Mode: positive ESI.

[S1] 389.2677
105.0697 10 C8H9+
119.0857 13 C9H11+
133.1000 12 C10H13+
145.1005 13 C11H13+
147.1156 25 C11H15+
149.1318 7 C11H17+
157.1001 15 C12H13+
159.1138 8
161.1306 13
183.1173 9 C14H15+
197.1309 12 C15H17+
199.1489 9
213.1613 13
307.2448 16
325.2513 85 C23H33O+ (CH2O2 + H2O lost)
326.2543 15
335.2374 16 C24H31O+ (3 H2O lost)
353.2449 37 C24H33O2+ (2 H2O lost)
354.2449 10
371.2577 100 C24H35O3+ (H2O lost)
372.2610 24
373.2594 8
Call: The ion is C24H37O4+. (p = 1.00). RT 3.6 min.

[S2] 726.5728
89.0584 6
133.0855 6
171.1373 73 C10H19O2+
172.1418 5
177.1124 4
215.1643 2
227.2007 75 C14H27O2+
228.2021 8
229.2047 2
311.2935 91 C20H39O2+
312.2992 20
313.2982 3
681.5168 9 C36H73O11+ (C2H7N lost)
682.5270 3
723.5019 3
726.5714 100 C38H80NO11+ precursor
Call: Ion C38H80NO11+, likely [M+NH4]+ of C38H76O11; structure open. (p = 0.96). RT 6.3 min.
Possible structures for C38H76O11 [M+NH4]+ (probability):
CCCCCCCCCCCCCCCCCC(=O)OCCOCCOCCOCCOCCOCCOCCOCCOCCOCC 0.49
CCCCCCCCCCCCOCCOCCOCCOCCOCCOCCOCCOCCOCCOC(=O)CCCCCCC 0.10
CCCCCCCCC=CCCCCCCCCOCCOCCOCCOCCOCCOCCOCCOCCOCCOCCO 0.09
CCCCCCCCCCCC(=O)OCCOCCOCCOCCOCCOCCOCCOCCOCCOCCCCCCCC 0.03
none of these 0.29

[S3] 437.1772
91.0526 3
93.0675 5
95.0479 3
105.0676 3
129.0695 4 C10H9+
131.0814 4
133.1011 6 C10H13+
157.0990 5
175.1128 11
214.0543 3
235.1323 24 C14H19O3+
236.1385 3
267.1598 3 C15H23O4+
273.1892 3
295.1536 3 C16H23O5+
298.1542 3
317.1342 12 C16H22NaO5+
353.2859 3
377.1565 59 C18H26NaO7+ (C2H4O2 lost)
378.1660 8
379.1707 6 C18H28NaO7+ (C2H2O2 lost)
437.1782 100 C20H30NaO9+ precursor
Call: Ion C20H30NaO9+, likely [M+Na]+ of C20H30O9; structure open. (p = 0.95). RT 2.9 min.
Possible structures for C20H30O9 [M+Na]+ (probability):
C=C(CCOC(C)=O)CC1CC(OC(C)=O)C(OC(C)=O)C(CCOC(C)=O)O1 0.11
CC(=O)OC(C)CC(CC(CC1CC2CC(CC(=O)O2)O1)OC(C)=O)OC(C)=O (in silico) 0.09
CC(=O)OC(C)CC(CC(CC1CC(OC(C)=O)C=CO1)OC(C)=O)OC(C)=O (in silico) 0.05
C=CC(CC(COC(C)=O)OC(C)=O)OC(C=C)CC(COC(C)=O)OC(C)=O 0.04
none of these 0.71

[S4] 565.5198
81.0697 13 C6H9+
83.0851 13 C6H11+
93.0691 6 C7H9+
95.0851 11 C7H11+
97.1007 18 C7H13+
109.1010 11 C8H13+
121.1005 8 C9H13+
135.1172 12 C10H15+
139.1110 12 C9H15O+
149.1319 19 C11H17+
153.1268 8 C10H17O+
163.1466 7
171.1374 6 C10H19O2+
177.1622 7
181.1572 6 C12H21O+
185.1522 7 C11H21O2+
247.2419 34 C18H31+
265.2513 100 C18H33O+
266.2551 21
283.2627 28 C18H35O2+
529.4960 18 C36H65O2+ (2 H2O lost)
547.5113 9
Call: The ion is C36H69O4+. (p = 1.00). RT 6.7 min.

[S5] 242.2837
79.8916 1
85.1011 12 C6H13+
169.1180 2
202.1071 3
224.1487 2
242.2836 100 C16H36N+ precursor
Call: The ion is C16H36N+. (p = 1.00). RT 12.2 min.

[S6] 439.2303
79.0533 1 C6H7+
81.0708 3
93.0697 2 C7H9+
95.0859 5 C7H11+
107.0848 6 C8H11+
109.1026 2
110.1069 1
121.1012 6 C9H13+
135.1167 2 C10H15+
145.0994 1
177.1632 11 C13H21+
199.1695 9 C12H23O2+
259.1702 1
297.2103 2
299.2562 2 C18H35O3+
319.1855 5 C17H28NaO4+
377.2285 4 C20H34NaO5+ (CH2O3 lost)
379.2099 22
380.2144 5
437.1971 1
437.2516 15
439.2290 100 C21H36NaO8+ precursor
Call: Ion C21H36NaO8+, likely [M+Na]+ of C21H36O8; structure open. (p = 0.96). RT 3.9 min.

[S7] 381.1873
93.0683 3
119.0833 1
121.1015 8 C9H13+
127.0878 1
133.0993 2
147.1219 1
177.1284 2
195.1382 1 C12H19O2+
208.1031 1
233.1233 1
237.1464 2 C12H22NaO3+
261.1444 3 C14H22NaO3+
289.1430 1 C17H21O4+ (CH9NaO3 lost)
310.0512 1
319.1482 5
321.1672 29 C16H26NaO5+ (C2H4O2 lost)
322.1710 5
323.1413 5
363.1061 1
379.1702 10
379.2325 3
381.1881 100 C18H30NaO7+ precursor
Call: Ion C18H30NaO7+, likely [M+Na]+ of C18H30O7; structure open. (p = 0.94). RT 3.2 min.
Possible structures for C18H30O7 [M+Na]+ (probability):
2-[6-(2,4-diacetyloxybutyl)-3-methyloxan-2-yl]ethyl acetate, CC(=O)OCCC(CC1CCC(C)C(CCOC(C)=O)O1)OC(C)=O 0.15
none of these 0.85

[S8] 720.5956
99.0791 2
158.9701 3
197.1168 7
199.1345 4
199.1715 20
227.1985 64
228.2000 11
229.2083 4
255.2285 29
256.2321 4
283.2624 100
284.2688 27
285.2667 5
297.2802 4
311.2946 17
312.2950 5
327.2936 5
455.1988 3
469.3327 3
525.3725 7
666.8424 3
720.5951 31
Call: No confident match or formula. RT 8.7 min.

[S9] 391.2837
93.0697 6
133.1006 5
145.0995 23
147.1160 11
149.1315 11 C11H17+
159.1163 8
171.1169 6
185.1339 7
199.1512 5
213.1635 5 C16H21+
215.1781 9 C16H23+
225.1679 8
309.2564 96 C23H33+ (CH6O4 lost)
310.2592 14
327.2678 12 C23H35O+ (CH2O2 + H2O lost)
337.2524 42 C24H33O+ (3 H2O lost)
338.2563 6
355.2621 100 C24H35O2+ (2 H2O lost)
356.2667 14
373.2719 89 C24H37O3+ (H2O lost)
374.2766 25
391.2834 8 C24H39O4+ precursor
Call: [M+H]+ of C24H38O4. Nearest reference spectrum 12-Ketolithocholic acid, CC(CCC(=O)O)C1CCC2C3CCC4CC(O)CCC4(C)C3CC(=O)C12C; the fit is partial, so an isomer is as likely. RT 3.6 min.

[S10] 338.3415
81.0701 5 C6H9+
83.0856 19 C6H11+
85.1014 4 C6H13+
95.0848 6 C7H11+
97.1017 13 C7H13+
100.0755 5 C5H10NO+
109.1010 5 C8H13+
111.1166 5 C8H15+
114.0905 7 C6H12NO+
121.1012 7 C9H13+
125.0968 7
125.1316 5 C9H17+
128.1067 5 C7H14NO+
135.1157 6 C10H15+
139.1118 6 C9H15O+
142.1237 4
149.1298 4
156.1361 4
303.3036 13 C22H39+ (H2O + NH3 lost)
321.3147 26 C22H41O+ (NH3 lost)
322.3163 7
338.3406 100 C22H44NO+ precursor
Call: FA 22:1 amide, C22H43NO, [M+H]+ (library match). RT 7.4 min.

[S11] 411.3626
79.0569 3
81.0714 5
83.0493 4 C5H7O+
83.0857 32 C6H11+
95.0851 5 C7H11+
97.0618 10
97.0961 3
109.0652 6 C7H9O+
109.1007 6 C8H13+
121.0657 5
121.0994 3
145.0599 3
147.1180 3
149.1310 4
161.1441 4
169.1055 4
175.1108 3 C12H15O+
191.1787 3 C14H23+
255.2137 3
384.1790 3
409.3595 3
411.3586 100 C29H47O+ precursor
Call: The ion is C29H47O+. (p = 0.91). RT 9.0 min.
Possible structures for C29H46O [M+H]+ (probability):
Stigmasta-4,22-dien-3-one, CCC(C=CC(C)C1CCC2C3CCC4=CC(=O)CCC4(C)C3CCC12C)C(C)C 0.22
C#CC(CCC(C)C1CCC2C3CC=C4CC(O)CCC4(C)C3CCC12C)C(C)C 0.17
C=C(C)C(C)(C)CCC(C)C1CCC2C3CCC4=CC(=O)CCC4(C)C3CCC12C 0.09
CC(C)=C(C)CCC(C)C1CCC2C3C(C)CC4=CC(=O)CCC4(C)C3CCC12C 0.09
none of these 0.43

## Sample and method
Organism: Homo sapiens
Mass spectrometer: maXis
Material: feces (swab extract)
Extract: 90% ethanol-water
Project: AMG Veg 500 09222016
